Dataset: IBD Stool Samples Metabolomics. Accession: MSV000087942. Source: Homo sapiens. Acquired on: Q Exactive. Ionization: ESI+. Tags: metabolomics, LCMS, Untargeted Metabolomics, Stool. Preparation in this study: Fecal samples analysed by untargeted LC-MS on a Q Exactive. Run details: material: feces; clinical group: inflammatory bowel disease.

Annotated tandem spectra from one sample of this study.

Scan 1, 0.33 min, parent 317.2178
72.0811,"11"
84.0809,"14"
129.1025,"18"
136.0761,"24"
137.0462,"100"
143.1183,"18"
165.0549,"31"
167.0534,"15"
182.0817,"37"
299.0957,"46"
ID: Ion C14H29N4O4+, likely [M+H]+ of C14H28N4O4; structure open. (p = 0.94).
Structure candidates for C14H28N4O4 [M+H]+, most likely first: glycylisoleucyllysine, CCC(C)C(NC(=O)CN)C(=O)NC(CCCCN)C(=O)O 0.06; leucylglycyllysine, CC(C)CC(N)C(=O)NCC(=O)NC(CCCCN)C(=O)O 0.03; isoleucylglycyllysine, CCC(C)C(N)C(=O)NCC(=O)NC(CCCCN)C(=O)O 0.03; not listed 0.88
Peak formulas, by exact mass: 165.0549 C9H9O3+; 143.1183 C7H15N2O+; 137.0462 C5H5N4O+; 136.0761 C8H10NO+; 129.1025 C6H13N2O+; 84.0809 C5H10N+; 72.0811 C4H10N+

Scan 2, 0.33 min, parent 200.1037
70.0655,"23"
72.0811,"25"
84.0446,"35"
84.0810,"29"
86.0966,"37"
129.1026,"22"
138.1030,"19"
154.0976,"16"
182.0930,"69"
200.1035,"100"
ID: Best ion formula, uncertain: C8H14N3O3+. (p = 0.77).
Peak formulas, by exact mass: 200.1035 precursor; 182.0930 C8H12N3O2+ (H2O lost); 154.0976 C7H12N3O+ (CH2O2 lost); 138.1030 C7H12N3+ (CH2O3 lost); 129.1026 C6H13N2O+ (C2HNO2 lost); 86.0966 C5H12N+; 84.0810 C5H10N+; 84.0446 C4H6NO+; 72.0811 C4H10N+; 70.0655 C4H8N+

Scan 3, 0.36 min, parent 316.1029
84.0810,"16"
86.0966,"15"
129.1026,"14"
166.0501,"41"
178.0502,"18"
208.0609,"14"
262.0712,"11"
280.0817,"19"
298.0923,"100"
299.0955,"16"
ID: Ion C13H18NO8+, likely [M+H]+ of C13H17NO8; structure open. (p = 0.99).
Peak formulas, by exact mass: 298.0923 C13H16NO7+ (H2O lost); 280.0817 C13H14NO6+ (2 H2O lost); 262.0712 C13H12NO5+ (3 H2O lost); 208.0609 C10H10NO4+; 178.0502 C9H8NO3+; 166.0501 C8H8NO3+; 86.0966 C5H12N+; 84.0810 C5H10N+

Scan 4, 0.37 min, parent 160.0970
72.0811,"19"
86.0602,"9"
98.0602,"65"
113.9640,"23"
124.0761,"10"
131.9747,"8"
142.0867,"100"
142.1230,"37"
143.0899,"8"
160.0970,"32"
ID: Ion C7H14NO3+, likely [M+H]+ of C7H13NO3; structure open. Likely class: Pyrrolidines. (p = 0.99).
Structure candidates for C7H13NO3 [M+H]+, most likely first: 1-(2,3-dihydroxypropyl)pyrrolidin-2-one, O=C1CCCN1CC(O)CO (in silico) 0.19; not listed 0.81
Peak formulas, by exact mass: 160.0970 precursor; 142.0867 C7H12NO2+ (H2O lost); 124.0761 C7H10NO+ (2 H2O lost); 98.0602 C5H8NO+ (C2H6O2 lost); 86.0602 C4H8NO+ (C3H6O2 lost); 72.0811 C4H10N+ (C3H4O3 lost)

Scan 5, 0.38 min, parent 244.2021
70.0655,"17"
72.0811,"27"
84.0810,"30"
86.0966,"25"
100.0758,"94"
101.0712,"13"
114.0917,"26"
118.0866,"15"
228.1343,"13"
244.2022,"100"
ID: Ion C12H26N3O2+, likely [M+H]+ of C12H25N3O2; structure open. (p = 0.90).
Structure candidates for C12H25N3O2 [M+H]+, most likely first: CCC(=O)NCCCCNCCCNC(C)=O (in silico) 0.17; CCC(=O)NCCCNCCCCNC(C)=O (in silico) 0.04; not listed 0.79
Peak formulas, by exact mass: 244.2022 precursor; 118.0866 C5H12NO2+; 114.0917 C6H12NO+; 101.0712 C4H9N2O+; 100.0758 C5H10NO+; 86.0966 C5H12N+; 84.0810 C5H10N+; 72.0811 C4H10N+; 70.0655 C4H8N+

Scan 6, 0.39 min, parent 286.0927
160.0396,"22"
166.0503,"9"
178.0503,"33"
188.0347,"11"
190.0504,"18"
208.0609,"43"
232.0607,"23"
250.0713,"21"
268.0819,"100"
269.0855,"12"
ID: Ion C12H16NO7+, likely [M+H]+ of C12H15NO7; structure open. (p = 0.99).
Peak formulas, by exact mass: 268.0819 C12H14NO6+ (H2O lost); 250.0713 C12H12NO5+ (2 H2O lost); 232.0607 C12H10NO4+ (3 H2O lost); 208.0609 C10H10NO4+ (C2H6O3 lost); 190.0504 C10H8NO3+ (C2H8O4 lost); 188.0347 C10H6NO3+ (C2H10O4 lost); 178.0503 C9H8NO3+; 166.0503 C8H8NO3+; 160.0396 C9H6NO2+

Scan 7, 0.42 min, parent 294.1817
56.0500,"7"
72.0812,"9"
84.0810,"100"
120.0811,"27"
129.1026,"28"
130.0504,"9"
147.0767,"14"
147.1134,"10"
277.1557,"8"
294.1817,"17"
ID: Ion C15H24N3O3+, likely [M+H]+ of C15H23N3O3; structure open. Likely class: Carboxylic acids and derivatives. (p = 0.96).
Structure candidates for C15H23N3O3 [M+H]+, most likely first: Lysylphenylalanine, NCCCCC(N)C(=O)NC(Cc1ccccc1)C(=O)O 0.47; phenylalanyllysine, NCCCCC(NC(=O)C(N)Cc1ccccc1)C(=O)O 0.11; not listed 0.42
Peak formulas, by exact mass: 294.1817 precursor; 277.1557 C15H21N2O3+ (NH3 lost); 147.1134 C6H15N2O2+; 147.0767 C5H11N2O3+; 130.0504 C5H8NO3+; 129.1026 C6H13N2O+; 120.0811 C8H10N+; 84.0810 C5H10N+; 72.0812 C4H10N+; 56.0500 C3H6N+

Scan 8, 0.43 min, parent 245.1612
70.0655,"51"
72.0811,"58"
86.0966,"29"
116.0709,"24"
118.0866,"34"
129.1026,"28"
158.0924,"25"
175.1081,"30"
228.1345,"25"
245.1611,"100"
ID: Ion C10H21N4O3+, likely [M+H]+ of C10H20N4O3; structure open. Likely class: Carboxylic acids and derivatives. (p = 0.87).
Structure candidates for C10H20N4O3 [M+H]+, most likely first: C4:0 N-Acyl Arginine, CCCC(=O)NC(CCCNC(=N)N)C(=O)O (in silico) 0.07; CC(C)C(=O)NC(CCCNC(=N)N)C(=O)O (in silico) 0.04; not listed 0.89
Peak formulas, by exact mass: 245.1611 precursor; 228.1345 C10H18N3O3+ (NH3 lost); 175.1081 C7H15N2O3+ (C3H6N2 lost); 158.0924 C6H12N3O2+ (C4H9NO lost); 129.1026 C6H13N2O+; 118.0866 C5H12NO2+; 116.0709 C5H10NO2+; 86.0966 C5H12N+; 72.0811 C4H10N+; 70.0655 C4H8N+

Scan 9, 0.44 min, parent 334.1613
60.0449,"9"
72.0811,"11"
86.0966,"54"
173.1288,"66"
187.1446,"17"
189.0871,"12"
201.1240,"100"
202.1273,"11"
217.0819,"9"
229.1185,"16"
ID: Ion C13H24N3O7+, likely [M+H]+ of C13H23N3O7; structure open. (p = 0.98).
Peak formulas, by exact mass: 229.1185 C10H17N2O4+; 217.0819 C8H13N2O5+; 201.1240 C9H17N2O3+; 189.0871 C7H13N2O4+; 187.1446 C9H19N2O2+; 173.1288 C8H17N2O2+; 86.0966 C5H12N+; 72.0811 C4H10N+; 60.0449 C2H6NO+

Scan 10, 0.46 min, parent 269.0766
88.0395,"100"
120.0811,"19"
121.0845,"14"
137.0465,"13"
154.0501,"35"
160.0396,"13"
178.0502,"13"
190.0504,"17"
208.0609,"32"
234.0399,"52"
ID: Ion C11H13N2O6+, likely [M+H]+ of C11H12N2O6; structure open. Likely class: Carboxylic acids and derivatives. (p = 0.91).
Structure candidates for C11H12N2O6 [M+H]+, most likely first: 3-[(2-amino-3-carboxypropanoyl)amino]-4-hydroxybenzoic acid, NC(CC(=O)O)C(=O)Nc1cc(C(=O)O)ccc1O 0.08; NC(CC(=O)O)C(=O)Nc1ccc(O)c(C(=O)O)c1 0.04; NC(CC(=O)Nc1ccc(O)c(C(=O)O)c1)C(=O)O (in silico) 0.03; not listed 0.85
Peak formulas, by exact mass: 234.0399 C11H8NO5+ (H2O + NH3 lost); 208.0609 C10H10NO4+ (CH3NO2 lost); 190.0504 C10H8NO3+ (CH5NO3 lost); 178.0502 C9H8NO3+ (C2H5NO3 lost); 160.0396 C9H6NO2+; 154.0501 C7H8NO3+; 137.0465 C7H7NO2+•; 120.0811 C8H10N+; 88.0395 C3H6NO2+

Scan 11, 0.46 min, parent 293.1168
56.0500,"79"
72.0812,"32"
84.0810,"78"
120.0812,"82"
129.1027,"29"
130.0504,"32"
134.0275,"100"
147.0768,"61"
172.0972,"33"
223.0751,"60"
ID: Ion C11H21N2O5S+, likely [M+H]+ of C11H20N2O5S; structure open. Likely class: Carboxylic acids and derivatives. (p = 0.98).
Structure candidates for C11H20N2O5S [M+H]+, most likely first: CCCC(=O)NC(CCSCC(N)C(=O)O)C(=O)O (in silico) 0.22; not listed 0.78
Peak formulas, by exact mass: 223.0751 C7H15N2O4S+ (C4H6O lost); 172.0972 C8H14NO3+; 147.0768 C5H11N2O3+; 134.0275 C4H8NO2S+; 130.0504 C5H8NO3+; 129.1027 C6H13N2O+; 120.0812 C8H10N+; 84.0810 C5H10N+; 72.0812 C4H10N+; 56.0500 C3H6N+

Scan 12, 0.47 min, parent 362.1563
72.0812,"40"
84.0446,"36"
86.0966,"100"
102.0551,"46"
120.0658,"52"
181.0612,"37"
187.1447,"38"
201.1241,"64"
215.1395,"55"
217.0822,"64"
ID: Ion C14H24N3O8+, likely [M+H]+ of C14H23N3O8; structure open. (p = 0.98).
Peak formulas, by exact mass: 217.0822 C8H13N2O5+; 215.1395 C10H19N2O3+; 201.1241 C9H17N2O3+; 187.1447 C9H19N2O2+; 181.0612 C8H9N2O3+; 120.0658 C4H10NO3+; 102.0551 C4H8NO2+; 86.0966 C5H12N+; 84.0446 C4H6NO+; 72.0812 C4H10N+

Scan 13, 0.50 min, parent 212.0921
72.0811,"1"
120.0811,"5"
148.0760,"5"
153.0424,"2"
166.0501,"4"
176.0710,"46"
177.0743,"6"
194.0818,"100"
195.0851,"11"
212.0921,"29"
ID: The ion is C10H14NO4+. (p = 1.00).
Peak formulas, by exact mass: 212.0921 precursor; 194.0818 C10H12NO3+ (H2O lost); 176.0710 C10H10NO2+ (2 H2O lost); 166.0501 C8H8NO3+ (C2H6O lost); 148.0760 C9H10NO+ (CH2O2 + H2O lost); 120.0811 C8H10N+ (C2H4O4 lost)

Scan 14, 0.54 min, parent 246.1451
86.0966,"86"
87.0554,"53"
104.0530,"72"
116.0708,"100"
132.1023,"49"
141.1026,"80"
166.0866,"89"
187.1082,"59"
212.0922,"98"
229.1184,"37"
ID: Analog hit: aspartylleucine | CC(C)CC(NC(=O)C(N)CC(=O)O)C(=O)O | [M+H]+ | delta -0.9840 | +HN -O. Likely C10H19N3O4, observed as [M+H]+. The scaffold is a hypothesis.
Peak formulas, by exact mass: 229.1184 C10H17N2O4+ (NH3 lost); 187.1082 C8H15N2O3+ (C2H5NO lost); 166.0866 C9H12NO2+ (CH8N2O2 lost); 141.1026 C7H13N2O+; 132.1023 C6H14NO2+; 116.0708 C5H10NO2+; 87.0554 C3H7N2O+; 86.0966 C5H12N+

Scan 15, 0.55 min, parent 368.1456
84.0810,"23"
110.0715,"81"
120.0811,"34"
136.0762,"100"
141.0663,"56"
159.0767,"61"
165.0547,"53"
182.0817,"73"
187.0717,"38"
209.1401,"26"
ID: Ion C16H22N3O7+, likely [M+H]+ of C16H21N3O7; structure open. (p = 0.99).
Peak formulas, by exact mass: 187.0717 C7H11N2O4+; 182.0817 C9H12NO3+; 165.0547 C9H9O3+; 159.0767 C6H11N2O3+; 141.0663 C6H9N2O2+; 136.0762 C8H10NO+; 120.0811 C8H10N+; 110.0715 C5H8N3+; 84.0810 C5H10N+

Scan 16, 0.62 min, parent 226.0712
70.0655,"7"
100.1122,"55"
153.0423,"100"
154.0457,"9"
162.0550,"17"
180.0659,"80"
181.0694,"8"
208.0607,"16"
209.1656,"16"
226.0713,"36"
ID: Ion C10H12NO5+, likely [M+H]+ of C10H11NO5; structure open. Likely class: Carboxylic acids and derivatives. (p = 0.96).
Structure candidates for C10H11NO5 [M+H]+, most likely first: CC(Nc1cc(C(=O)O)ccc1O)C(=O)O 0.30; not listed 0.70
Peak formulas, by exact mass: 226.0713 precursor; 208.0607 C10H10NO4+ (H2O lost); 180.0659 C9H10NO3+ (CH2O2 lost); 162.0550 C9H8NO2+ (CH2O2 + H2O lost); 153.0423 C7H7NO3+•; 70.0655 C4H8N+

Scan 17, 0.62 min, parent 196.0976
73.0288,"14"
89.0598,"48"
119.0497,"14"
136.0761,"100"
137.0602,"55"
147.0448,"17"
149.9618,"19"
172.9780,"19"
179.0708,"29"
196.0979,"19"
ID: The ion is C10H14NO3+. (p = 0.99).
Structure candidates for C10H13NO3 [M+H]+, most likely first: Tyrosine methyl ester, COC(=O)C(N)Cc1ccc(O)cc1 0.36; not listed 0.64
Peak formulas, by exact mass: 196.0979 precursor; 179.0708 C10H11O3+ (NH3 lost); 147.0448 C9H7O2+ (CH7NO lost); 137.0602 C8H9O2+ (C2H5NO lost); 136.0761 C8H10NO+ (C2H4O2 lost); 119.0497 C8H7O+ (C2H7NO2 lost); 89.0598 C4H9O2+; 73.0288 C3H5O2+

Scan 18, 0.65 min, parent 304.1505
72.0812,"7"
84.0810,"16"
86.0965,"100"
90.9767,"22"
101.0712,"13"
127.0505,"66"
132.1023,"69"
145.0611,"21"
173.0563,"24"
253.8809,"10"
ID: Ion C12H22N3O6+, likely [M+H]+ of C12H21N3O6; structure open. (p = 0.96).
Structure candidates for C12H21N3O6 [M+H]+, most likely first: Gly-Asp-Ile, CCC(C)C(NC(=O)C(CC(=O)O)NC(=O)CN)C(=O)O 0.14; Gly-Asp-Leu, CC(C)CC(NC(=O)C(CC(=O)O)NC(=O)CN)C(=O)O 0.07; Asp-Gly-Leu, CC(C)CC(NC(=O)CNC(=O)C(N)CC(=O)O)C(=O)O 0.04; not listed 0.75
Peak formulas, by exact mass: 173.0563 C6H9N2O4+; 145.0611 C5H9N2O3+; 132.1023 C6H14NO2+; 127.0505 C5H7N2O2+; 101.0712 C4H9N2O+; 86.0965 C5H12N+; 84.0810 C5H10N+; 72.0812 C4H10N+

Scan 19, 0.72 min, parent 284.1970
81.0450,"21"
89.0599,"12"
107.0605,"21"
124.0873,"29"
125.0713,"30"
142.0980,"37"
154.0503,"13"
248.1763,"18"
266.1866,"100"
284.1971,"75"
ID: Ion C14H26N3O3+, likely [M+H]+ of C14H25N3O3; structure open. (p = 0.96).
Structure candidates for C14H25N3O3 [M+H]+, most likely first: CCCCCC(O)CC(=O)NC(CO)Cc1cnc[nH]1 (in silico) 0.07; CCC(O)CCCCC(=O)NC(CO)Cc1cnc[nH]1 (in silico) 0.03; O=C(CCCCCCCO)NC(CO)Cc1cnc[nH]1 (in silico) 0.03; not listed 0.87
Peak formulas, by exact mass: 284.1971 precursor; 266.1866 C14H24N3O2+ (H2O lost); 248.1763 C14H22N3O+ (2 H2O lost); 154.0503 C7H8NO3+; 142.0980 C6H12N3O+; 125.0713 C6H9N2O+; 124.0873 C6H10N3+; 107.0605 C6H7N2+; 81.0450 C4H5N2+

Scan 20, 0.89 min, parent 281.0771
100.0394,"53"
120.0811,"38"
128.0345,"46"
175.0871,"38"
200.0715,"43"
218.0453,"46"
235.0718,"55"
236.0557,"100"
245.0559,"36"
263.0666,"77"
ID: The ion is C12H13N2O6+. (p = 1.00).
Peak formulas, by exact mass: 263.0666 C12H11N2O5+ (H2O lost); 245.0559 C12H9N2O4+ (2 H2O lost); 236.0557 C11H10NO5+ (CH3NO lost); 235.0718 C11H11N2O4+ (CH2O2 lost); 218.0453 C11H8NO4+ (CH5NO2 lost); 175.0871 C10H11N2O+; 128.0345 C5H6NO3+; 120.0811 C8H10N+; 100.0394 C4H6NO2+
